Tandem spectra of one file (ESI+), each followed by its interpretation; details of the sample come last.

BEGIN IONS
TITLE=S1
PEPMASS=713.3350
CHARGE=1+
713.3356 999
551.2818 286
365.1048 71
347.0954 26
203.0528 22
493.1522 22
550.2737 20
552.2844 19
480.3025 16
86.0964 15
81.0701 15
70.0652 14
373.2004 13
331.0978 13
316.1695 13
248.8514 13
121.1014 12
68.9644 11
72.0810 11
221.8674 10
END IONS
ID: C33H54NaO15+; most likely C33H54O15 as [M+Na]+. No structure assigned. (p = 0.93). It comes off at 3.2 min.
Annotated peaks: 713.3356 C33H54NaO15+ precursor; 551.2818 C27H44NaO10+ (loss of C6H10O5); 493.1522 C18H30NaO14+; 365.1048 C12H22NaO11+; 347.0954 C12H20NaO10+; 331.0978 C21H15O4+; 203.0528 C6H12NaO6+; 121.1014 C9H13+; 81.0701 C6H9+

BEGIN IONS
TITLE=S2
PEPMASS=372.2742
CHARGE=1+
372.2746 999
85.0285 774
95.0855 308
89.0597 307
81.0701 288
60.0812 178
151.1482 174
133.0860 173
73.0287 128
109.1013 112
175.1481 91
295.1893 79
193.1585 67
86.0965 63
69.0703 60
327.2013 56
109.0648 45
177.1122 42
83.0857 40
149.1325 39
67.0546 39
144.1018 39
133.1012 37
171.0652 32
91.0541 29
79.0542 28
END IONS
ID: Lipid: CAR 13:1;O (C20H37NO5, [M+H]+). Only the carbons, unsaturation and extra oxygens of the chain are known. It comes off at 2.7 min.
Annotated peaks: 372.2746 C20H38NO5+ precursor; 295.1893 C17H27O4+ (loss of C3H11NO); 193.1585 C13H21O+ (loss of C7H17NO4); 175.1481 C13H19+ (loss of C7H19NO5); 171.0652 C8H11O4+; 151.1482 C11H19+; 149.1325 C11H17+; 144.1018 C7H14NO2+; 133.1012 C10H13+; 109.1013 C8H13+; 109.0648 C7H9O+; 95.0855 C7H11+; 86.0965 C5H12N+; 85.0285 C4H5O2+; 83.0857 C6H11+; 81.0701 C6H9+; 73.0287 C3H5O2+; 69.0703 C5H9+; 67.0546 C5H7+; 60.0812 C3H10N+

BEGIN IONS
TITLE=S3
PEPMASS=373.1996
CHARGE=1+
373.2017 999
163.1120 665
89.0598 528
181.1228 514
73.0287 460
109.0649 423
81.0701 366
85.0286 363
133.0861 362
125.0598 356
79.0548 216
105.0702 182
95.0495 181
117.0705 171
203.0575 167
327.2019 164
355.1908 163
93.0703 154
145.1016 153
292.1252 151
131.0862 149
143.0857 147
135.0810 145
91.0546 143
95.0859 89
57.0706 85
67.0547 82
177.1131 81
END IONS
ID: Best ion formula, uncertain: C22H29O5+. Likely class: Fatty Acyls. (p = 0.86). It comes off at 3.0 min.
Annotated peaks: 373.2017 C22H29O5+ precursor; 355.1908 C22H27O4+ (loss of H2O); 181.1228 C11H17O2+ (loss of C11H12O3); 163.1120 C11H15O+; 145.1016 C11H13+; 143.0857 C11H11+; 135.0810 C9H11O+; 131.0862 C10H11+; 125.0598 C7H9O2+; 117.0705 C9H9+; 109.0649 C7H9O+; 105.0702 C8H9+; 95.0859 C7H11+; 95.0495 C6H7O+; 93.0703 C7H9+; 91.0546 C7H7+; 85.0286 C4H5O2+; 81.0701 C6H9+; 79.0548 C6H7+; 73.0287 C3H5O2+; 67.0547 C5H7+; 57.0706 C4H9+

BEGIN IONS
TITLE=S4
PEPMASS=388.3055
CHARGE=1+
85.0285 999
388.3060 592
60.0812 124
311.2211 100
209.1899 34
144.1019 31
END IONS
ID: Level 3: CAR 14:0;O | C21H41NO5 | [M+H]+. It comes off at 3.2 min.
Annotated peaks: 388.3060 C21H42NO5+ precursor; 311.2211 C18H31O4+ (loss of C3H11NO); 85.0285 C4H5O2+; 60.0812 C3H10N+

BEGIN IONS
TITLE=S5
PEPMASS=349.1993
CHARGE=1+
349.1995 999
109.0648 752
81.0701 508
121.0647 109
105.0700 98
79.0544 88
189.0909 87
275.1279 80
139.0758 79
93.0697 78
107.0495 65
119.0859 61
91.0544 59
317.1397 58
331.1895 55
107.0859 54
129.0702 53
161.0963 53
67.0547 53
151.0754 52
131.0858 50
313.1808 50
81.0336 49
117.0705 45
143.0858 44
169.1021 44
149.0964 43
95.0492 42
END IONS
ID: Ion formula C20H29O5+; adduct and structure open. (p = 1.00). It comes off at 2.9 min.
Ranked candidates for C20H28O5 [M+H]+: C1=CC2OC3CCC4OC5C=CCOC5CCC4OC3CCC2OC1 (6%); something else (94%)
Annotated peaks: 349.1995 C20H29O5+ precursor; 331.1895 C20H27O4+ (loss of H2O); 313.1808 C20H25O3+ (loss of 2 H2O); 275.1279 C16H19O4+ (loss of C4H10O); 189.0909 C12H13O2+ (loss of C8H16O3); 169.1021 C13H13+ (loss of C7H16O5); 161.0963 C11H13O+ (loss of C9H16O4); 151.0754 C9H11O2+ (loss of C11H18O3); 149.0964 C10H13O+; 143.0858 C11H11+; 139.0758 C8H11O2+; 131.0858 C10H11+; 129.0702 C10H9+; 121.0647 C8H9O+; 119.0859 C9H11+; 117.0705 C9H9+; 109.0648 C7H9O+; 107.0859 C8H11+; 107.0495 C7H7O+; 105.0700 C8H9+; 95.0492 C6H7O+; 93.0697 C7H9+; 91.0544 C7H7+; 81.0701 C6H9+; 81.0336 C5H5O+; 79.0544 C6H7+; 67.0547 C5H7+

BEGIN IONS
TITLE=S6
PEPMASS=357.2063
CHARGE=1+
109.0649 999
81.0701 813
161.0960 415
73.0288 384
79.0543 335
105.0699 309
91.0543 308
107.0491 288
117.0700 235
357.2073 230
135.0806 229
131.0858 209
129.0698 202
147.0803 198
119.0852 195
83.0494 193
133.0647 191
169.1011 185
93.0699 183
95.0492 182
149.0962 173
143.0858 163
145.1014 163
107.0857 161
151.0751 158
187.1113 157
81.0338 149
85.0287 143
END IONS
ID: Ion formula C22H29O4+; adduct and structure open. (p = 0.94). It comes off at 3.0 min.
Annotated peaks: 357.2073 C22H29O4+ precursor; 187.1113 C13H15O+ (loss of C9H14O3); 169.1011 C13H13+ (loss of C9H16O4); 161.0960 C11H13O+ (loss of C11H16O3); 151.0751 C9H11O2+; 149.0962 C10H13O+; 147.0803 C10H11O+; 145.1014 C11H13+; 143.0858 C11H11+; 135.0806 C9H11O+; 133.0647 C9H9O+; 131.0858 C10H11+; 129.0698 C10H9+; 119.0852 C9H11+; 117.0700 C9H9+; 109.0649 C7H9O+; 107.0857 C8H11+; 107.0491 C7H7O+; 105.0699 C8H9+; 95.0492 C6H7O+; 93.0699 C7H9+; 91.0543 C7H7+; 85.0287 C4H5O2+; 83.0494 C5H7O+; 81.0701 C6H9+; 81.0338 C5H5O+; 79.0543 C6H7+; 73.0288 C3H5O2+

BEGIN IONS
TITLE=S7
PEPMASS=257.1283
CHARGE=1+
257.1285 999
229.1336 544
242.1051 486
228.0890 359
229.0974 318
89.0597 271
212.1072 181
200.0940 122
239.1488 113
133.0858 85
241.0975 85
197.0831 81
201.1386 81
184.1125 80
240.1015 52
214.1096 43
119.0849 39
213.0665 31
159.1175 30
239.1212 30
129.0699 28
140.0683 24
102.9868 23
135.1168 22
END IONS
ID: Ion formula C15H17N2O2+; adduct and structure open. (p = 1.00). It comes off at 3.0 min.
Annotated peaks: 257.1285 C15H17N2O2+ precursor; 242.1051 C14H14N2O2+•; 241.0975 C14H13N2O2+ (loss of CH4); 240.1015 C15H14NO2+ (loss of NH3); 229.1336 C14H17N2O+ (loss of CO); 229.0974 C13H13N2O2+ (loss of C2H4); 228.0890 C13H12N2O2+•; 213.0665 C12H9N2O2+ (loss of C3H8); 212.1072 C14H14NO+ (loss of CH3NO); 201.1386 C13H17N2+ (loss of C2O2); 200.0940 C12H12N2O+•; 197.0831 C13H11NO+•; 184.1125 C13H14N+ (loss of C2H3NO2); 159.1175 C12H15+ (loss of C3H2N2O2); 129.0699 C10H9+ (loss of C5H8N2O2); 119.0849 C9H11+ (loss of C6H6N2O2)

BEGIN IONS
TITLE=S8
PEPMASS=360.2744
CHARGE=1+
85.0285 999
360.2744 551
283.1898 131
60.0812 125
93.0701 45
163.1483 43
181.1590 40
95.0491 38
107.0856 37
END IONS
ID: Lipid: CAR 12:0;O (C19H37NO5, [M+H]+). It comes off at 2.7 min.
Annotated peaks: 360.2744 C19H38NO5+ precursor; 283.1898 C16H27O4+ (loss of C3H11NO); 163.1483 C12H19+ (loss of C7H19NO5); 93.0701 C7H9+; 85.0285 C4H5O2+; 60.0812 C3H10N+

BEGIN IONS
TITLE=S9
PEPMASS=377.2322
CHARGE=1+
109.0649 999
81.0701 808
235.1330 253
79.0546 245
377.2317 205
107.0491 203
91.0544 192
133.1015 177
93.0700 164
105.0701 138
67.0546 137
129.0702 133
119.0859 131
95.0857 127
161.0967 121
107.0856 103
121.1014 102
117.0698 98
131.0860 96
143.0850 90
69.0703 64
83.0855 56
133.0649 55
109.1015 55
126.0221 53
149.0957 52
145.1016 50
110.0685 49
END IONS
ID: Ion formula C22H33O5+; adduct and structure open. (p = 0.99). It comes off at 3.1 min.
Annotated peaks: 377.2317 C22H33O5+ precursor; 235.1330 C14H19O3+ (loss of C8H14O2); 161.0967 C11H13O+; 149.0957 C10H13O+; 145.1016 C11H13+; 143.0850 C11H11+; 133.1015 C10H13+; 133.0649 C9H9O+; 131.0860 C10H11+; 129.0702 C10H9+; 121.1014 C9H13+; 119.0859 C9H11+; 117.0698 C9H9+; 109.1015 C8H13+; 109.0649 C7H9O+; 107.0856 C8H11+; 107.0491 C7H7O+; 105.0701 C8H9+; 95.0857 C7H11+; 93.0700 C7H9+; 91.0544 C7H7+; 83.0855 C6H11+; 81.0701 C6H9+; 79.0546 C6H7+; 69.0703 C5H9+; 67.0546 C5H7+

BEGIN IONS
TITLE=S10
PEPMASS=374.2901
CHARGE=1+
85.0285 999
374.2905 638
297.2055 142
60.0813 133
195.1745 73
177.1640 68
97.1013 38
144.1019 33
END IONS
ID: acylcarnitine; CAR 13:0;O; C20H39NO5; [M+H]+. It comes off at 2.8 min.
Annotated peaks: 374.2905 C20H40NO5+ precursor; 297.2055 C17H29O4+ (loss of C3H11NO); 195.1745 C13H23O+ (loss of C7H17NO4); 177.1640 C13H21+ (loss of C7H19NO5); 85.0285 C4H5O2+; 60.0813 C3H10N+

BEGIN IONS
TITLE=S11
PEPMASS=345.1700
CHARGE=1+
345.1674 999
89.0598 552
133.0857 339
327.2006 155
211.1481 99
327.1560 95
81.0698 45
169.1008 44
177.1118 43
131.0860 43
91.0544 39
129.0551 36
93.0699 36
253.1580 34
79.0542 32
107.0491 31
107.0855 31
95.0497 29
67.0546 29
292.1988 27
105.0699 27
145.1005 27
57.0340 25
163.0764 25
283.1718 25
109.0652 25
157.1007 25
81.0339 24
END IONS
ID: Not annotated. It comes off at 2.8 min.

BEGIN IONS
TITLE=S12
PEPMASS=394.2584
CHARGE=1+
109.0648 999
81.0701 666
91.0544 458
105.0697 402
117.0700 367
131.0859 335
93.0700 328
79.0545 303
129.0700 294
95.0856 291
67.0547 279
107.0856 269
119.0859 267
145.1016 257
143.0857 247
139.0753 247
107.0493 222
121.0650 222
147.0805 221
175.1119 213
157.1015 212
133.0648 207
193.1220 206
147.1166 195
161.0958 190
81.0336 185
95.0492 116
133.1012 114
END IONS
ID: C22H36NO5+; most likely C22H32O5 as [M+NH4]+. No structure assigned. (p = 0.89). It comes off at 3.2 min.
Annotated peaks: 193.1220 C12H17O2+; 175.1119 C12H15O+; 161.0958 C11H13O+; 157.1015 C12H13+; 147.1166 C11H15+; 147.0805 C10H11O+; 145.1016 C11H13+; 143.0857 C11H11+; 139.0753 C8H11O2+; 133.1012 C10H13+; 133.0648 C9H9O+; 131.0859 C10H11+; 129.0700 C10H9+; 121.0650 C8H9O+; 119.0859 C9H11+; 117.0700 C9H9+; 109.0648 C7H9O+; 107.0856 C8H11+; 107.0493 C7H7O+; 105.0697 C8H9+; 95.0856 C7H11+; 95.0492 C6H7O+; 93.0700 C7H9+; 91.0544 C7H7+; 81.0701 C6H9+; 81.0336 C5H5O+; 79.0545 C6H7+; 67.0547 C5H7+

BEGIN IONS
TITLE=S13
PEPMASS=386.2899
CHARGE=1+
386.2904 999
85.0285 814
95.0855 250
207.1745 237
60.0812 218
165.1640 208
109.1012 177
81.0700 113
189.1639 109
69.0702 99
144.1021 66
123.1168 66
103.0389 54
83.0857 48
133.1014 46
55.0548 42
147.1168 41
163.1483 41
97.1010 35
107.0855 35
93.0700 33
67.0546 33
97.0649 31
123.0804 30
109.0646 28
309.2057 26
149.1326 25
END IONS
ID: CAR 14:1;O, C21H39NO5, [M+H]+; acylcarnitine by its class-specific fragments. It comes off at 2.8 min.
Annotated peaks: 386.2904 C21H40NO5+ precursor; 207.1745 C14H23O+ (loss of C7H17NO4); 189.1639 C14H21+ (loss of C7H19NO5); 165.1640 C12H21+; 163.1483 C12H19+; 147.1168 C11H15+; 144.1021 C7H14NO2+; 133.1014 C10H13+; 123.1168 C9H15+; 109.1012 C8H13+; 107.0855 C8H11+; 103.0389 C4H7O3+; 97.1010 C7H13+; 95.0855 C7H11+; 93.0700 C7H9+; 85.0285 C4H5O2+; 83.0857 C6H11+; 81.0700 C6H9+; 69.0702 C5H9+; 67.0546 C5H7+; 60.0812 C3H10N+; 55.0548 C4H7+

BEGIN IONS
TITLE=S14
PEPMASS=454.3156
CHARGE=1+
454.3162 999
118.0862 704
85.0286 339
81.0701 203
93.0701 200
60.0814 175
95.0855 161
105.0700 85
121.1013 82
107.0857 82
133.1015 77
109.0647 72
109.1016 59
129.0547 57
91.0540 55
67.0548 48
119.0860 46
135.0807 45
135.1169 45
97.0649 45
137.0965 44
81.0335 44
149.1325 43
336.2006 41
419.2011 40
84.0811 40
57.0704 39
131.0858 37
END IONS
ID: Lipid: CAR 18:3;O2 (C25H43NO6, [M+H]+). It comes off at 3.1 min.
Annotated peaks: 454.3162 C25H44NO6+ precursor; 149.1325 C11H17+; 137.0965 C9H13O+; 135.1169 C10H15+; 135.0807 C9H11O+; 133.1015 C10H13+; 131.0858 C10H11+; 129.0547 C6H9O3+; 121.1013 C9H13+; 119.0860 C9H11+; 118.0862 C5H12NO2+; 109.1016 C8H13+; 109.0647 C7H9O+; 107.0857 C8H11+; 105.0700 C8H9+; 97.0649 C6H9O+; 95.0855 C7H11+; 93.0701 C7H9+; 91.0540 C7H7+; 85.0286 C4H5O2+; 84.0811 C5H10N+; 81.0701 C6H9+; 81.0335 C5H5O+; 67.0548 C5H7+; 60.0814 C3H10N+; 57.0704 C4H9+

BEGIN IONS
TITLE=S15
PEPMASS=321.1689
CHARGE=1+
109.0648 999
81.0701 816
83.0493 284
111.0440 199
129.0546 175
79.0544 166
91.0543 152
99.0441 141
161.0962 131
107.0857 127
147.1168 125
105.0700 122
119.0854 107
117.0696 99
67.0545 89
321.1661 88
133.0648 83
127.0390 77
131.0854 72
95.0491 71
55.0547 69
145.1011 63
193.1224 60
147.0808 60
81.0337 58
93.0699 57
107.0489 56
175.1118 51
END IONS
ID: C18H25O5+; most likely C18H24O5 as [M+H]+. No structure assigned. (p = 0.82). It comes off at 2.9 min.
Annotated peaks: 321.1661 C18H25O5+ precursor; 193.1224 C12H17O2+ (loss of C6H8O3); 175.1118 C12H15O+ (loss of C6H10O4); 161.0962 C11H13O+ (loss of C7H12O4); 147.1168 C11H15+ (loss of C7H10O5); 147.0808 C10H11O+ (loss of C8H14O4); 145.1011 C11H13+ (loss of C7H12O5); 133.0648 C9H9O+ (loss of C9H16O4); 131.0854 C10H11+ (loss of C8H14O5); 129.0546 C6H9O3+ (loss of C12H16O2); 127.0390 C6H7O3+ (loss of C12H18O2); 119.0854 C9H11+; 117.0696 C9H9+; 111.0440 C6H7O2+; 109.0648 C7H9O+; 107.0857 C8H11+; 107.0489 C7H7O+; 105.0700 C8H9+; 99.0441 C5H7O2+; 95.0491 C6H7O+; 93.0699 C7H9+; 91.0543 C7H7+; 83.0493 C5H7O+; 81.0701 C6H9+; 81.0337 C5H5O+; 79.0544 C6H7+; 67.0545 C5H7+; 55.0547 C4H7+

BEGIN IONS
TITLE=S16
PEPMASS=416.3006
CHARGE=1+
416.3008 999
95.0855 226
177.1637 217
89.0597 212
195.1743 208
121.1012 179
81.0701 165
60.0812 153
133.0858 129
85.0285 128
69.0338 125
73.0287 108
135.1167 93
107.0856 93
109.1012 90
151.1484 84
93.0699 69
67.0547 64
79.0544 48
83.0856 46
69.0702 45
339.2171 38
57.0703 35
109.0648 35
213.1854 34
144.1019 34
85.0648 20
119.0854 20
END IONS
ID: CAR 15:1;O2, C22H41NO6, [M+H]+; acylcarnitine by its class-specific fragments. It comes off at 2.8 min.
Annotated peaks: 416.3008 C22H42NO6+ precursor; 339.2171 C19H31O5+ (loss of C3H11NO); 213.1854 C13H25O2+; 195.1743 C13H23O+; 177.1637 C13H21+; 151.1484 C11H19+; 144.1019 C7H14NO2+; 135.1167 C10H15+; 121.1012 C9H13+; 119.0854 C9H11+; 109.1012 C8H13+; 109.0648 C7H9O+; 107.0856 C8H11+; 95.0855 C7H11+; 93.0699 C7H9+; 85.0648 C5H9O+; 85.0285 C4H5O2+; 83.0856 C6H11+; 81.0701 C6H9+; 79.0544 C6H7+; 73.0287 C3H5O2+; 69.0702 C5H9+; 69.0338 C4H5O+; 67.0547 C5H7+; 60.0812 C3H10N+; 57.0703 C4H9+

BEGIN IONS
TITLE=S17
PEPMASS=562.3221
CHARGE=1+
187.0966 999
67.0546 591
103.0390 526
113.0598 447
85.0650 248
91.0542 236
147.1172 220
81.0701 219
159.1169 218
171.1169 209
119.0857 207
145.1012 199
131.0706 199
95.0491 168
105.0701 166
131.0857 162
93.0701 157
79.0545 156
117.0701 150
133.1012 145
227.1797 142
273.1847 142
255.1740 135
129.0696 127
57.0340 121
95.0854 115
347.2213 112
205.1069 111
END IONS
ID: C27H48NO11+; most likely C27H44O11 as [M+NH4]+. No structure assigned. (p = 0.93). It comes off at 3.1 min.
Annotated peaks: 273.1847 C18H25O2+; 255.1740 C18H23O+; 227.1797 C17H23+; 205.1069 C9H17O5+; 187.0966 C9H15O4+; 171.1169 C13H15+; 159.1169 C12H15+; 147.1172 C11H15+; 145.1012 C11H13+; 133.1012 C10H13+; 131.0857 C10H11+; 131.0706 C6H11O3+; 129.0696 C10H9+; 119.0857 C9H11+; 117.0701 C9H9+; 113.0598 C6H9O2+; 105.0701 C8H9+; 103.0390 C4H7O3+; 95.0854 C7H11+; 95.0491 C6H7O+; 93.0701 C7H9+; 91.0542 C7H7+; 85.0650 C5H9O+; 81.0701 C6H9+; 79.0545 C6H7+; 67.0546 C5H7+; 57.0340 C3H5O+

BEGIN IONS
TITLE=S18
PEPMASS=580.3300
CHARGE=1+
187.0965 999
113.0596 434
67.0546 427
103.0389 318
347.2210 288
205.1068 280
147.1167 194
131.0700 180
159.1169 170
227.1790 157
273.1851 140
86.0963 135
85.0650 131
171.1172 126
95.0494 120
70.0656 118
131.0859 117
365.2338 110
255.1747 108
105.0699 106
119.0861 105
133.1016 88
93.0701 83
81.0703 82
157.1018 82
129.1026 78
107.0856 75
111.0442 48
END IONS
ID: C27H50NO12+; most likely C27H46O12 as [M+NH4]+. No structure assigned. (p = 0.97). It comes off at 2.6 min.
Annotated peaks: 273.1851 C18H25O2+; 255.1747 C18H23O+; 227.1790 C17H23+; 205.1068 C9H17O5+; 187.0965 C9H15O4+; 171.1172 C13H15+; 159.1169 C12H15+; 157.1018 C12H13+; 147.1167 C11H15+; 133.1016 C10H13+; 131.0859 C10H11+; 131.0700 C6H11O3+; 119.0861 C9H11+; 113.0596 C6H9O2+; 111.0442 C6H7O2+; 107.0856 C8H11+; 105.0699 C8H9+; 103.0389 C4H7O3+; 95.0494 C6H7O+; 93.0701 C7H9+; 85.0650 C5H9O+; 81.0703 C6H9+; 67.0546 C5H7+

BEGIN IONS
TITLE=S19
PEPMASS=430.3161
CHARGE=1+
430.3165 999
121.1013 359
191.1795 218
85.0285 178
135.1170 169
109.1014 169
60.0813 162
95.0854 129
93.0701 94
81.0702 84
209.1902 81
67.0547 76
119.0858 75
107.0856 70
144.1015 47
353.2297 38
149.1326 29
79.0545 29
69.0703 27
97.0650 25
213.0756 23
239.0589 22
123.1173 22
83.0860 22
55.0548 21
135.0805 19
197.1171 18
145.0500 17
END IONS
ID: Level 3: CAR 16:1;O2 | C23H43NO6 | [M+H]+. It comes off at 3.1 min.
Annotated peaks: 430.3165 C23H44NO6+ precursor; 213.0756 C10H13O5+; 209.1902 C14H25O+; 197.1171 C11H17O3+; 191.1795 C14H23+; 149.1326 C11H17+; 145.0500 C6H9O4+; 144.1015 C7H14NO2+; 135.1170 C10H15+; 135.0805 C9H11O+; 123.1173 C9H15+; 121.1013 C9H13+; 119.0858 C9H11+; 109.1014 C8H13+; 107.0856 C8H11+; 97.0650 C6H9O+; 95.0854 C7H11+; 93.0701 C7H9+; 85.0285 C4H5O2+; 83.0860 C6H11+; 81.0702 C6H9+; 79.0545 C6H7+; 69.0703 C5H9+; 67.0547 C5H7+; 60.0813 C3H10N+; 55.0548 C4H7+

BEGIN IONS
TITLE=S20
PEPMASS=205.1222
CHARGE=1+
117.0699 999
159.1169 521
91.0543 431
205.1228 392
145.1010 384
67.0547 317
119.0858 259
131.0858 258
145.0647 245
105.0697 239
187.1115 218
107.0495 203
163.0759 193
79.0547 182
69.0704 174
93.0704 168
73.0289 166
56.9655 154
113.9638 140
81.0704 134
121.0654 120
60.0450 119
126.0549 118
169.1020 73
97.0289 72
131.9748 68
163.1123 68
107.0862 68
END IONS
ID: Ion formula C13H17O2+; adduct and structure open. (p = 1.00). It comes off at 3.1 min.
Annotated peaks: 205.1228 C13H17O2+ precursor; 187.1115 C13H15O+ (loss of H2O); 169.1020 C13H13+ (loss of 2 H2O); 163.1123 C11H15O+ (loss of C2H2O); 163.0759 C10H11O2+ (loss of C3H6); 159.1169 C12H15+ (loss of CH2O2); 145.1010 C11H13+ (loss of C2H4O2); 145.0647 C10H9O+ (loss of C3H8O); 131.0858 C10H11+ (loss of C3H6O2); 121.0654 C8H9O+ (loss of C5H8O); 119.0858 C9H11+ (loss of C4H6O2); 117.0699 C9H9+ (loss of C4H8O2); 107.0862 C8H11+ (loss of C5H6O2); 107.0495 C7H7O+ (loss of C6H10O); 105.0697 C8H9+ (loss of C5H8O2); 97.0289 C5H5O2+ (loss of C8H12); 93.0704 C7H9+ (loss of C6H8O2); 91.0543 C7H7+ (loss of C6H10O2); 81.0704 C6H9+ (loss of C7H8O2); 79.0547 C6H7+ (loss of C7H10O2); 73.0289 C3H5O2+ (loss of C10H12); 69.0704 C5H9+ (loss of C8H8O2); 67.0547 C5H7+ (loss of C8H10O2)

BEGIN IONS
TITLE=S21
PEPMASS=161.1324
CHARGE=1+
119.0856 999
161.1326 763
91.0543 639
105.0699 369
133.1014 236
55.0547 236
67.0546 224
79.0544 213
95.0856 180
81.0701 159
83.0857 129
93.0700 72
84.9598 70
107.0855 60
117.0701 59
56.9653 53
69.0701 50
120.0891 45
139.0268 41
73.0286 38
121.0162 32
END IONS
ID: Ion formula C12H17+; adduct and structure open. (p = 0.99). It comes off at 3.2 min.
Annotated peaks: 161.1326 C12H17+ precursor; 133.1014 C10H13+ (loss of C2H4); 119.0856 C9H11+ (loss of C3H6); 117.0701 C9H9+ (loss of C3H8); 107.0855 C8H11+ (loss of C4H6); 105.0699 C8H9+ (loss of C4H8); 95.0856 C7H11+ (loss of C5H6); 93.0700 C7H9+ (loss of C5H8); 91.0543 C7H7+ (loss of C5H10); 83.0857 C6H11+ (loss of C6H6); 81.0701 C6H9+ (loss of C6H8); 79.0544 C6H7+ (loss of C6H10); 69.0701 C5H9+ (loss of C7H8); 67.0546 C5H7+ (loss of C7H10); 55.0547 C4H7+ (loss of C8H10)

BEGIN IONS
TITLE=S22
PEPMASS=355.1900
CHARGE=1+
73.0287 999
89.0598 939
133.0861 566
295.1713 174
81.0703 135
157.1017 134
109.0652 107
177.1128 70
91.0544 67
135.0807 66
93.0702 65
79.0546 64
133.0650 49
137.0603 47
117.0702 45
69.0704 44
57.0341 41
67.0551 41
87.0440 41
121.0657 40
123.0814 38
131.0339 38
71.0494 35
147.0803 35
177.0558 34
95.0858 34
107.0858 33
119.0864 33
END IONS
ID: Ion formula C22H27O4+; adduct and structure open. (p = 0.93). It comes off at 2.8 min.
Annotated peaks: 157.1017 C12H13+ (loss of C10H14O4); 137.0603 C8H9O2+; 135.0807 C9H11O+; 133.0650 C9H9O+; 121.0657 C8H9O+; 117.0702 C9H9+; 109.0652 C7H9O+; 93.0702 C7H9+; 91.0544 C7H7+; 87.0440 C4H7O2+; 81.0703 C6H9+; 79.0546 C6H7+; 73.0287 C3H5O2+; 69.0704 C5H9+; 67.0551 C5H7+; 57.0341 C3H5O+

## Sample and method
Source given for the study: environmental samples
MS platform: Q Exactive
Preparation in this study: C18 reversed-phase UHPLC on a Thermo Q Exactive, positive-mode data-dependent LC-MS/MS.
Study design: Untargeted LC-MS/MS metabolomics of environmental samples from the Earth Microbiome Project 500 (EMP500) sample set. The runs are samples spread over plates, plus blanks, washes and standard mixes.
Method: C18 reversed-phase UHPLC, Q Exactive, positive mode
Data set: EMP 500 Metabolomics
Tags: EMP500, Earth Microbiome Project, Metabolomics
